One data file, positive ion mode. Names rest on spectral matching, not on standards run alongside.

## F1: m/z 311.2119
105.0694:9[C8H9+] 107.0746:24 108.0799:8 117.0615:8 121.0901:20 122.0959:100[C8H12N+] 123.0994:11 124.1117:12[C8H14N+] 130.0650:15[C9H8N+] 131.0728:30 143.0725:19 144.0791:13 146.0625:10 147.0682:11 154.0651:11[C11H8N+] 155.0718:8 157.0873:9 158.0638:14 159.0681:40 160.0750:27[C10H10NO+] 161.0820:10 168.0797:8[C12H10N+] 172.0759:9[C11H10NO+] 173.0830:21 174.0908:61[C11H12NO+] 175.0944:10 186.0905:12[C12H12NO+] 187.0969:8 188.1062:12[C12H14NO+] 197.0854:9 198.0906:15[C13H12NO+] 210.0917:12[C14H12NO+] 212.1060:10[C14H14NO+] 224.1065:16[C15H14NO+] 225.1115:8 238.1219:11[C16H16NO+]
Annotation: Composition C20H27N2O+; not identified further. (p = 1.00).

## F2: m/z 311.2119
107.0814:2 119.0846:1[C9H11+] 121.0996:4[C9H13+] 122.0961:38[C8H12N+] 123.1000:4 124.1119:8[C8H14N+] 136.1113:2[C9H14N+] 150.1273:5[C10H16N+] 159.0682:2 160.0753:3[C10H10NO+] 161.0819:2 162.0914:3[C10H12NO+] 173.0833:1 174.0906:23[C11H12NO+] 174.2085:1 175.0946:4 186.0908:2[C12H12NO+] 188.1069:6[C12H14NO+] 189.1092:1 190.1219:3[C12H16NO+] 198.0906:2[C13H12NO+] 200.1066:3[C13H14NO+] 210.0911:1[C14H12NO+] 212.1063:2[C14H14NO+] 224.1065:2[C15H14NO+] 225.1123:1 226.1210:2[C15H16NO+] 238.1221:2[C16H16NO+] 240.1369:3[C16H18NO+] 241.1363:1 268.1696:3[C18H22NO+] 282.1841:4[C19H24NO+] 294.1848:4[C20H24NO+] 296.1880:5 297.1906:1 311.2112:100[C20H27N2O+ precursor]
Annotation: C20H26N2O, seen as [M+H]+. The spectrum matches Ibogaine, C1C2CC3c4[nH]c5ccc(OC)cc5c4CCN(C2)C3C1CC (MSI level 2). Alternative with the same formula: Tabernanthine (CCC1CC2CC3c4[nH]c5cc(OC)ccc5c4CCN(C2)C13).

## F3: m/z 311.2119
103.0542:21[C8H7+] 104.0543:11 106.0653:29[C7H8N+] 107.0730:45 108.0791:11 115.0541:31[C9H7+] 116.0572:13 117.0588:38 118.0644:22[C8H8N+] 121.0883:24 122.0957:20[C8H12N+] 127.0539:11[C10H7+] 128.0577:13 130.0647:100[C9H8N+] 131.0716:89 132.0716:15 142.0652:28[C10H8N+] 143.0723:42 144.0793:33[C10H10N+] 145.0738:11 146.0613:14[C9H8NO+] 154.0651:45[C11H8N+] 155.0718:27 156.0790:27 157.0860:13 158.0621:30 159.0675:25 160.0745:14[C10H10NO+] 167.0729:36 168.0798:31[C12H10N+] 169.0853:16 180.0805:29[C13H10N+] 181.0869:21 182.0864:14 183.0732:11 194.0951:13[C14H12N+]
Annotation: Composition C20H27N2O+; not identified further. (p = 0.99).

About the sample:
Extract: methanol
Method: LC-ESI-QTOF positive mode, C18, MS/MS 30/50/70 eV
Material: pure compound standard: Ibogaine
Run type: standard
Dataset: MetaboLights MTBLS142 - GNPS Collected tandem mass spectrometry data on monoterpene indole alkaloids from natural product chemistry research
MassIVE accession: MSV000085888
